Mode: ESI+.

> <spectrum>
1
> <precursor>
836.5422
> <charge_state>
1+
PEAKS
(91.054 11) (C7H7+)
(93.070 8) (C7H9+)
(95.086 17) (C7H11+)
(105.070 9) (C8H9+)
(109.101 12) (C8H13+)
(117.070 8) (C9H9+)
(119.086 10) (C9H11+)
(121.101 6) (C9H13+)
(131.086 11) (C10H11+)
(133.102 7) (C10H13+)
(145.101 7) (C11H13+)
(159.117 6) (C12H15+)
(171.119 6)
(207.998 15)
(341.305 22) (C21H41O3+)
(354.301 6) (C21H40NO3+)
(385.274 6) (C25H37O3+)
(651.534 100)
$$$$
PS 40:6, C46H78NO10P, [M+H]+; phosphatidylserine by its class-specific fragments. Eluted at 7.0 min.

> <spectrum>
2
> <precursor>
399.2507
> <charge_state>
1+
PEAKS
(98.984 10) (H4O4P+)
(101.060 2)
(101.096 17) (C6H13O+)
(111.044 6)
(125.000 6) (C2H6O4P+)
(129.055 3)
(143.010 21) (C2H8O5P+)
(199.073 100) (C6H16O5P+)
(225.088 1) (C8H18O5P+)
(243.099 4) (C8H20O6P+)
(299.162 21) (C12H28O6P+)
$$$$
Level 3: C18H39O7P | [M+H]+ | Tri(butoxyethyl)phosphate or isomer | CCCCOCCOP(=O)(OCCOCCCC)OCCOCCCC. Eluted at 9.5 min.

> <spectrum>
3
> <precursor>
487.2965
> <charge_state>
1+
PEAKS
(132.089 1)
(146.850 1)
(163.028 1)
(199.143 2)
(240.968 1)
(308.809 1)
(319.109 19) (C17H20O4P+)
(321.158 1)
(375.172 100) (C21H28O4P+)
(388.373 1)
(394.196 1)
(431.235 13) (C25H36O4P+)
(437.120 1)
$$$$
Likely formula C29H43O4P ([M+H]+, ion C29H44O4P+). Confidence 0.91. Eluted at 10.1 min.
Candidates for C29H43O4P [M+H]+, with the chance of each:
- CC(C)(C)c1cc2c(c(C(C)(C)C)c1)OP(=O)(O)Oc1c(cc(C(C)(C)C)cc1C(C)(C)C)C2 (0.44)
- CC(C)(C)c1ccc2c(C(C)(C)C)c1Cc1c(C(C)(C)C)ccc(c1C(C)(C)C)OP(=O)(O)O2 (0.04)
- COP1(=O)Oc2c(cc(C(C)(C)C)cc2C(C)(C)C)-c2cc(C(C)(C)C)cc(C(C)(C)C)c2O1 (0.04)
- CC(C)(C)c1cc2c(c(C(C)(C)C)c1)Cc1c(cc(C(C)(C)C)cc1C(C)(C)C)OP(=O)(O)O2 (0.04)
- something else (0.44)

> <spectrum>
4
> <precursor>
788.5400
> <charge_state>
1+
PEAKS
(92.926 2)
(95.086 4)
(106.045 2)
(109.101 3)
(170.054 2)
(184.073 82)
(185.076 3)
(263.237 3)
(273.179 5)
(300.747 2)
(337.276 3)
(341.305 4)
(407.849 2)
(603.534 100) (C39H71O4+)
(740.759 2)
$$$$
Level 3: PS 36:2 | C42H78NO10P | [M+H]+. Sum composition; the individual chains are not resolved. Eluted at 18.2 min.

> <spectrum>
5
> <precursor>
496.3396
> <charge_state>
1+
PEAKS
(104.107 56) (C5H14NO+)
(125.000 1)
(184.073 100) (C5H15NO4P+)
(258.110 3)
(313.274 4)
(478.329 11) (C24H49NO6P+)
(496.339 19) (C24H51NO7P+ (precursor))
$$$$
Lipid: LPC 16:0 (C24H50NO7P, [M+H]+). Eluted at 18.6 min.

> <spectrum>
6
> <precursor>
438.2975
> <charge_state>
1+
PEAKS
(155.010 4) (C3H8O5P+)
(266.284 100) (C18H36N+)
(284.295 42) (C18H38NO+)
(364.261 11) (C18H39NO4P+)
(420.287 19) (C21H43NO5P+)
(438.298 18) (C21H45NO6P+ (precursor))
$$$$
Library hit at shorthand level: LPE O-16:1 | C21H44NO6P | [M+H]+. Eluted at 21.1 min.

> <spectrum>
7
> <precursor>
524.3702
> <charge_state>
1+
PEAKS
(104.107 59) (C5H14NO+)
(125.000 1)
(184.073 100) (C5H15NO4P+)
(258.110 3)
(341.305 4)
(447.287 1)
(506.360 10) (C26H53NO6P+)
(524.371 21) (C26H55NO7P+ (precursor))
$$$$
Fragments are those of a lysophosphatidylcholine. Mass fits LPC 18:0, C26H54NO7P, as [M+H]+. Eluted at 23.6 min.

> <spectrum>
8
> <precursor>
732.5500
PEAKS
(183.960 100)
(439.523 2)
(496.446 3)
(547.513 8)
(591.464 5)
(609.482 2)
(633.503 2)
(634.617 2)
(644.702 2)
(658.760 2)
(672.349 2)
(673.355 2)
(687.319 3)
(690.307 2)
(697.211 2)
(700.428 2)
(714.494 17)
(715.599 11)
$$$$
Unknown. Eluted at 26.7 min.

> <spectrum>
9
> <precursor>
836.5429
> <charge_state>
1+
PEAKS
(91.054 18) (C7H7+)
(93.070 12) (C7H9+)
(95.086 22) (C7H11+)
(105.070 11) (C8H9+)
(109.101 10) (C8H13+)
(117.070 9) (C9H9+)
(119.085 11) (C9H11+)
(120.966 27)
(133.101 10) (C10H13+)
(184.073 100) (C5H15NO4P+)
(207.998 64)
(341.304 19) (C21H41O3+)
(463.223 11) (C25H36O6P+)
(464.223 11)
(651.531 11)
(653.474 33) (C34H70O9P+)
(748.492 18) (C42H71NO8P+)
(749.499 17)
$$$$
[M+H]+ of PS 40:6, C46H78NO10P. Confidence 0.94. Eluted at 30.5 min.

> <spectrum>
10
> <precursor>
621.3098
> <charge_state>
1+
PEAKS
(91.054 5) (C7H7+)
(121.101 5) (C9H13+)
(131.086 3) (C10H11+)
(147.117 7) (C11H15+)
(159.080 5) (C11H11O+)
(213.164 4) (C16H21+)
(215.143 14) (C15H19O+)
(223.052 18) (C11H12O3P+)
(243.175 4) (C17H23O+)
(244.997 4) (C5H11O7P2+)
(271.206 26) (C19H27O+)
(279.114 22) (C15H20O3P+)
(335.177 13) (C19H28O3P+)
(377.091 7) (C15H23O7P2+)
(433.154 39) (C19H31O7P2+)
(453.123 17) (C21H27O7P2+)
(509.185 31) (C25H35O7P2+)
(621.311 100) (C33H51O7P2+ (precursor))
$$$$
Likely formula C33H50O7P2 ([M+H]+, ion C33H51O7P2+). Confidence 0.94. Eluted at 35.6 min.
Candidates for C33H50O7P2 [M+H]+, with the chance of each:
- CC(C)(C)c1ccc(OP2OCC3(CO2)COP(=O)(Oc2ccc(C(C)(C)C)cc2C(C)(C)C)OC3)c(C(C)(C)C)c1 (0.30)
- CC(C)(C)c1ccc(OP2(=O)OCC3(CO2)COP(=O)(c2ccc(C(C)(C)C)cc2C(C)(C)C)OC3)c(C(C)(C)C)c1 (in silico) (0.04)
- something else (0.66)

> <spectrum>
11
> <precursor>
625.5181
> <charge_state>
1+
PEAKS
(91.054 44) (C7H7+)
(93.070 35) (C7H9+)
(95.086 67) (C7H11+)
(97.101 23) (C7H13+)
(105.070 32) (C8H9+)
(107.086 20) (C8H11+)
(109.101 38) (C8H13+)
(117.070 21) (C9H9+)
(119.086 46) (C9H11+)
(121.101 46) (C9H13+)
(123.117 17) (C9H15+)
(131.085 23) (C10H11+)
(133.101 28) (C10H13+)
(135.117 28) (C10H15+)
(203.179 24) (C15H23+)
(265.253 15) (C18H33O+)
(339.290 100) (C21H39O3+)
(625.518 65) (C41H69O4+ (precursor))
$$$$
Likely formula C41H70O5 ([M+H-H2O]+, ion C41H69O4+). Likely class: Glycerolipids. Confidence 0.98. Eluted at 43.5 min.

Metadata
Sample origin: Mus musculus
MS platform: LTQ Orbitrap Velos
Sample: time: 4 days; material: lung; method: lipidomics LC-MS/MS positive mode, LTQ Orbitrap Velos
Data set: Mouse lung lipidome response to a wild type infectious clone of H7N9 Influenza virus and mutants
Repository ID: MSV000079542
